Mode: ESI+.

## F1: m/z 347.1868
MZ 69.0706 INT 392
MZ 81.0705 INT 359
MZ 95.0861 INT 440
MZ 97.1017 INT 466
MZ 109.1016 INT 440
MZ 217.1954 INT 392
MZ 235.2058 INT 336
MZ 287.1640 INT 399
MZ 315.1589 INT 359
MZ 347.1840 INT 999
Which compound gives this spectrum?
The ion is C20H27O5+. (p = 0.99). Elutes at 555 s.
Assigned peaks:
m/z 347.1840 C20H27O5+ (precursor)
m/z 315.1589 C19H23O4+ (loss of CH4O)
m/z 287.1640 C18H23O3+ (loss of C2H4O2)
m/z 217.1954 C16H25+
m/z 109.1016 C8H13+
m/z 97.1017 C7H13+
m/z 95.0861 C7H11+
m/z 81.0705 C6H9+
m/z 69.0706 C5H9+

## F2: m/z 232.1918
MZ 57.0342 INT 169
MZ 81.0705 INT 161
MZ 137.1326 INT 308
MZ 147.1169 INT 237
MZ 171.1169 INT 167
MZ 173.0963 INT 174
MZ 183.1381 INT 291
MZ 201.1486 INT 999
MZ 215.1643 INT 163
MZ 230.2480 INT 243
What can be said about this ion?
Ion C12H26NO3+, likely [M+NH4]+ of C12H22O3; structure open. (p = 1.00). Elutes at 556 s.
Assigned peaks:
m/z 215.1643 C12H23O3+ (loss of NH3)
m/z 201.1486 C11H21O3+ (loss of CH5N)
m/z 183.1381 C11H19O2+ (loss of CH7NO)
m/z 147.1169 C11H15+ (loss of CH11NO3)
m/z 137.1326 C10H17+ (loss of C2H9NO3)
m/z 81.0705 C6H9+
m/z 57.0342 C3H5O+

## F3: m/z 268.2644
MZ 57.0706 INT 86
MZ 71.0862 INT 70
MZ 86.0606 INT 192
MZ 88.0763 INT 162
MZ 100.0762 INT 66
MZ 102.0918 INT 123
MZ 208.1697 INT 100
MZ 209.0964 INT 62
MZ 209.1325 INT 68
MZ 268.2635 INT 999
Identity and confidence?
The ion is C17H34NO+. (p = 1.00). Elutes at 556 s.
Assigned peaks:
m/z 268.2635 C17H34NO+ (precursor)
m/z 71.0862 C5H11+
m/z 57.0706 C4H9+

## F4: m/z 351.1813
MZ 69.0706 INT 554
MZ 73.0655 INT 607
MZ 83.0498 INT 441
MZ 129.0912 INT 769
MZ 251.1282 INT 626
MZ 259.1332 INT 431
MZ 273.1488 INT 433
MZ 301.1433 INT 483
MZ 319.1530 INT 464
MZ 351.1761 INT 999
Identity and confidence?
Unknown. Elutes at 557 s.

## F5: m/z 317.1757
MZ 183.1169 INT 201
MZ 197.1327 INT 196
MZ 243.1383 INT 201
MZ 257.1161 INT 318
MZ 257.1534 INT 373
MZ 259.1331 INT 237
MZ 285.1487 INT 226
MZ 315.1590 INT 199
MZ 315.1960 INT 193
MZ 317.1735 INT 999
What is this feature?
The ion is C19H25O4+. (p = 1.00). Elutes at 558 s.
Assigned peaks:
m/z 317.1735 C19H25O4+ (precursor)
m/z 285.1487 C18H21O3+ (loss of CH4O)
m/z 259.1331 C16H19O3+ (loss of C3H6O)
m/z 257.1534 C17H21O2+ (loss of C2H4O2)
m/z 243.1383 C16H19O2+ (loss of C3H6O2)
m/z 197.1327 C15H17+
m/z 183.1169 C14H15+

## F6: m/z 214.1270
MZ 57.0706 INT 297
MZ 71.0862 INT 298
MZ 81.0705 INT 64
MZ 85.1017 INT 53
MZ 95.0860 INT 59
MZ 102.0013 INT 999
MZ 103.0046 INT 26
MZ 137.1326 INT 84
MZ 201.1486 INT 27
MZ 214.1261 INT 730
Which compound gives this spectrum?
The ion is C11H20NOS+. (p = 1.00). Elutes at 560 s.
Assigned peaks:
m/z 214.1261 C11H20NOS+ (precursor)
m/z 137.1326 C10H17+ (loss of CH3NOS)
m/z 102.0013 C3H4NOS+
m/z 95.0860 C7H11+
m/z 85.1017 C6H13+
m/z 81.0705 C6H9+
m/z 71.0862 C5H11+
m/z 57.0706 C4H9+

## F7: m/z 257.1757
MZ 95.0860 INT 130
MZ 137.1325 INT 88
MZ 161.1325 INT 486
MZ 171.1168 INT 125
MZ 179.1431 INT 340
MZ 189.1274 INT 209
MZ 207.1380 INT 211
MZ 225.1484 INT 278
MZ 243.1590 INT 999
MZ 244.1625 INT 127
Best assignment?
The ion is C14H25O4+. (p = 1.00). Elutes at 560 s.
Assigned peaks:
m/z 243.1590 C13H23O4+ (loss of CH2)
m/z 225.1484 C13H21O3+ (loss of CH4O)
m/z 207.1380 C13H19O2+ (loss of CH6O2)
m/z 189.1274 C13H17O+ (loss of CH8O3)
m/z 179.1431 C12H19O+ (loss of C2H6O3)
m/z 171.1168 C13H15+ (loss of CH10O4)
m/z 161.1325 C12H17+ (loss of C2H8O4)
m/z 137.1325 C10H17+
m/z 95.0860 C7H11+

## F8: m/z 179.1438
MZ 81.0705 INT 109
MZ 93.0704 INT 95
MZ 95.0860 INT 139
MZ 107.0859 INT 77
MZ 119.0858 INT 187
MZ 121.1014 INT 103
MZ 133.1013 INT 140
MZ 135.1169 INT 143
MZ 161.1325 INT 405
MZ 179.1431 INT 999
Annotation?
The ion is C12H19O+. (p = 1.00) May be an in-source fragment of F7. Elutes at 561 s.
Assigned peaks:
m/z 179.1431 C12H19O+ (precursor)
m/z 161.1325 C12H17+ (loss of H2O)
m/z 135.1169 C10H15+ (loss of C2H4O)
m/z 133.1013 C10H13+ (loss of C2H6O)
m/z 121.1014 C9H13+ (loss of C3H6O)
m/z 119.0858 C9H11+ (loss of C3H8O)
m/z 107.0859 C8H11+ (loss of C4H8O)
m/z 95.0860 C7H11+ (loss of C5H8O)
m/z 93.0704 C7H9+ (loss of C5H10O)
m/z 81.0705 C6H9+ (loss of C6H10O)

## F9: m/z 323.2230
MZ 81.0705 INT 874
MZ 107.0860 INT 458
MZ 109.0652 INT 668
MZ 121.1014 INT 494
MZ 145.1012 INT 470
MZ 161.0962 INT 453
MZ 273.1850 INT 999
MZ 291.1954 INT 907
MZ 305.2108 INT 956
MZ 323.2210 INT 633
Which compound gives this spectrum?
The ion is C19H31O4+. (p = 1.00). Elutes at 561 s.
Assigned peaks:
m/z 323.2210 C19H31O4+ (precursor)
m/z 305.2108 C19H29O3+ (loss of H2O)
m/z 291.1954 C18H27O3+ (loss of CH4O)
m/z 273.1850 C18H25O2+ (loss of CH6O2)
m/z 161.0962 C11H13O+
m/z 145.1012 C11H13+
m/z 121.1014 C9H13+
m/z 109.0652 C7H9O+
m/z 107.0860 C8H11+
m/z 81.0705 C6H9+

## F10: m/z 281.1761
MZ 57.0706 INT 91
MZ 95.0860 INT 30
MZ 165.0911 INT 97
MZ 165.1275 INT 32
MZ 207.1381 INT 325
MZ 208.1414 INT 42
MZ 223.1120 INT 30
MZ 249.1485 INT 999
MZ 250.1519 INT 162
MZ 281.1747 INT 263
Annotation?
The ion is C16H25O4+. (p = 1.00). Elutes at 562 s.
Assigned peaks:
m/z 281.1747 C16H25O4+ (precursor)
m/z 249.1485 C15H21O3+ (loss of CH4O)
m/z 207.1381 C13H19O2+ (loss of C3H6O2)
m/z 165.0911 C10H13O2+
m/z 57.0706 C4H9+

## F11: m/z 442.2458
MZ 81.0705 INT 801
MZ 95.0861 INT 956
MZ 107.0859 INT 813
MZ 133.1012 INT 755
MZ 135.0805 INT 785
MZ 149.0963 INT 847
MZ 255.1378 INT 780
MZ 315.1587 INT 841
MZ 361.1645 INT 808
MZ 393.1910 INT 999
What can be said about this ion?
Ion C22H36NO8+, likely [M+NH4]+ of C22H32O8; structure open. (p = 0.92). Elutes at 563 s.
Assigned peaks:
m/z 393.1910 C21H29O7+ (loss of CH7NO)
m/z 361.1645 C20H25O6+ (loss of C2H11NO2)
m/z 315.1587 C19H23O4+
m/z 149.0963 C10H13O+
m/z 135.0805 C9H11O+
m/z 133.1012 C10H13+
m/z 107.0859 C8H11+
m/z 95.0861 C7H11+
m/z 81.0705 C6H9+

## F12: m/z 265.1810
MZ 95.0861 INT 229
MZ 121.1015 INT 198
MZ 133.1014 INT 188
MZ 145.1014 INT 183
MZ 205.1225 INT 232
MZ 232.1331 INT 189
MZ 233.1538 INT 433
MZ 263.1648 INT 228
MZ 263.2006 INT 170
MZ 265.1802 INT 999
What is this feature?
The ion is C16H25O3+. (p = 1.00). Elutes at 565 s.
Assigned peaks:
m/z 265.1802 C16H25O3+ (precursor)
m/z 233.1538 C15H21O2+ (loss of CH4O)
m/z 205.1225 C13H17O2+ (loss of C3H8O)
m/z 145.1014 C11H13+
m/z 133.1014 C10H13+
m/z 121.1015 C9H13+
m/z 95.0861 C7H11+

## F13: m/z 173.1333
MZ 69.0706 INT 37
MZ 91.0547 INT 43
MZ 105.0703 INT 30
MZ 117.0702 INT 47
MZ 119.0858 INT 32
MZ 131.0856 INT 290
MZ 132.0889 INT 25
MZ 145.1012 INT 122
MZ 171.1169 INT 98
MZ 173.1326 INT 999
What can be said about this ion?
The ion is C13H17+. (p = 1.00). Elutes at 567 s.
Assigned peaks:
m/z 173.1326 C13H17+ (precursor)
m/z 145.1012 C11H13+ (loss of C2H4)
m/z 131.0856 C10H11+ (loss of C3H6)
m/z 119.0858 C9H11+ (loss of C4H6)
m/z 117.0702 C9H9+ (loss of C4H8)
m/z 105.0703 C8H9+ (loss of C5H8)
m/z 91.0547 C7H7+ (loss of C6H10)
m/z 69.0706 C5H9+

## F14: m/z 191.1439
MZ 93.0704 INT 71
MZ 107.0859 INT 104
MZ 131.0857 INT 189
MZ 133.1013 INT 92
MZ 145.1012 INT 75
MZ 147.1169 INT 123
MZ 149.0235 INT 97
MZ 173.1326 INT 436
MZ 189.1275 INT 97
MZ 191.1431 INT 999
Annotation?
The ion is C13H19O+. (p = 1.00). Elutes at 567 s.
Assigned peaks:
m/z 191.1431 C13H19O+ (precursor)
m/z 173.1326 C13H17+ (loss of H2O)
m/z 147.1169 C11H15+ (loss of C2H4O)
m/z 145.1012 C11H13+ (loss of C2H6O)
m/z 133.1013 C10H13+ (loss of C3H6O)
m/z 131.0857 C10H11+ (loss of C3H8O)
m/z 107.0859 C8H11+ (loss of C5H8O)
m/z 93.0704 C7H9+ (loss of C6H10O)

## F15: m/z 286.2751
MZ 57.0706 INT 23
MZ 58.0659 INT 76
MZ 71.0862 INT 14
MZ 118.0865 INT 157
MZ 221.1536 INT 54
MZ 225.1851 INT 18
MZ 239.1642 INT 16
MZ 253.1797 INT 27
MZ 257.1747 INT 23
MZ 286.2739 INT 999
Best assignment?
The ion is C17H36NO2+. (p = 1.00). Elutes at 572 s.
Assigned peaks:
m/z 286.2739 C17H36NO2+ (precursor)
m/z 118.0865 C5H12NO2+
m/z 71.0862 C5H11+
m/z 58.0659 C3H8N+
m/z 57.0706 C4H9+

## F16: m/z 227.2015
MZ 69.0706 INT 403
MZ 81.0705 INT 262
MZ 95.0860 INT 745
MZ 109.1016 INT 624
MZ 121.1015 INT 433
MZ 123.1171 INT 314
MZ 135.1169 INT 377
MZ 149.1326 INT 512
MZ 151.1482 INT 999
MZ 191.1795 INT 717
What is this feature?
Ion C14H27O2+, likely [M+H]+ of C14H26O2; structure open. (p = 0.93). Elutes at 572 s.
Assigned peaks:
m/z 191.1795 C14H23+ (loss of 2 H2O)
m/z 151.1482 C11H19+ (loss of C3H8O2)
m/z 149.1326 C11H17+ (loss of C3H10O2)
m/z 123.1171 C9H15+
m/z 121.1015 C9H13+
m/z 109.1016 C8H13+
m/z 95.0860 C7H11+
m/z 81.0705 C6H9+
m/z 69.0706 C5H9+

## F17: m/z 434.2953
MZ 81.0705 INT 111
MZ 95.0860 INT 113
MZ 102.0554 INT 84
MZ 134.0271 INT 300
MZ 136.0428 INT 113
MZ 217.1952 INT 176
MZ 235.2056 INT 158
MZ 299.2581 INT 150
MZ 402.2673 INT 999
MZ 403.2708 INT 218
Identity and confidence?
Ion C22H44NO5S+, likely [M+H]+ of C22H43NO5S; structure open. Likely class: Carboxylic acids and derivatives. (p = 0.95). Elutes at 573 s.
Assigned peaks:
m/z 402.2673 C21H40NO4S+ (loss of CH4O)
m/z 299.2581 C18H35O3+
m/z 235.2056 C16H27O+
m/z 217.1952 C16H25+
m/z 136.0428 C4H10NO2S+
m/z 134.0271 C4H8NO2S+
m/z 102.0554 C4H8NO2+
m/z 95.0860 C7H11+
m/z 81.0705 C6H9+

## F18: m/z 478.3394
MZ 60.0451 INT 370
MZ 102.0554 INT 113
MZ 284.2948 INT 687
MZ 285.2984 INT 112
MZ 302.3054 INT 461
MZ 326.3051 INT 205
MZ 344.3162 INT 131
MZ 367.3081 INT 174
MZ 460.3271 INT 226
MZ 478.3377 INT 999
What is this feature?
Ion C24H48NO8+, likely [M+H]+ of C24H47NO8; structure open. (p = 0.96). Elutes at 573 s.
Assigned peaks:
m/z 478.3377 C24H48NO8+ (precursor)
m/z 460.3271 C24H46NO7+ (loss of H2O)
m/z 344.3162 C20H42NO3+
m/z 326.3051 C20H40NO2+
m/z 302.3054 C18H40NO2+
m/z 284.2948 C18H38NO+
m/z 102.0554 C4H8NO2+
m/z 60.0451 C2H6NO+

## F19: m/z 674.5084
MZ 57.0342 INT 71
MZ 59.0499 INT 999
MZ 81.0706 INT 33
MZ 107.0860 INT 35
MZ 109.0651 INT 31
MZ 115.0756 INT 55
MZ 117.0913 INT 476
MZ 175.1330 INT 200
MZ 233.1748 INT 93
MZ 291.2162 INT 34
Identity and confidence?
C33H68O12, seen as [M+NH4]+; assigned to PPG (11), CC(O)COC(C)COC(C)COC(C)COC(C)COC(C)COC(C)COC(C)COC(C)COC(C)COC(C)CO. Likely class: Organooxygen compounds. (p = 0.91). Elutes at 573 s.
Structure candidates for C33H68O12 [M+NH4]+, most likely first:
PPG (11), CC(O)COC(C)COC(C)COC(C)COC(C)COC(C)COC(C)COC(C)COC(C)COC(C)COC(C)CO, p=0.91
not listed, p=0.09
Assigned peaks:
m/z 233.1748 C12H25O4+
m/z 175.1330 C9H19O3+
m/z 117.0913 C6H13O2+
m/z 115.0756 C6H11O2+
m/z 59.0499 C3H7O+
m/z 57.0342 C3H5O+

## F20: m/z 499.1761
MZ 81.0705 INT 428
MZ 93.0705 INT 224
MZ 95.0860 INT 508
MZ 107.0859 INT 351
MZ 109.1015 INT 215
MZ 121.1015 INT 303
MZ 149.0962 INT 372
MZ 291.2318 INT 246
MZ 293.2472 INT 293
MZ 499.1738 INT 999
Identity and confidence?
Ion C25H32KO8+; neutral C25H32O8, RDBE 10; structure open. Elutes at 574 s.
Assigned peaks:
m/z 499.1738 C25H32KO8+ (precursor)
m/z 149.0962 C10H13O+
m/z 121.1015 C9H13+
m/z 109.1015 C8H13+
m/z 107.0859 C8H11+
m/z 95.0860 C7H11+
m/z 93.0705 C7H9+
m/z 81.0705 C6H9+

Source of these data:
Listed for the study as a whole: Synechococcus, environmental samples
Instrument: Q Exactive HF-X
Preparation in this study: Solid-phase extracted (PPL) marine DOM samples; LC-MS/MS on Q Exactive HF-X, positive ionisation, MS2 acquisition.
Method: positive mode, MS2, Q Exactive HF-X
Study: DOM Interlab-LCMS 2021 - lab 18
Keywords: DOM, Interlab LCMS
MassIVE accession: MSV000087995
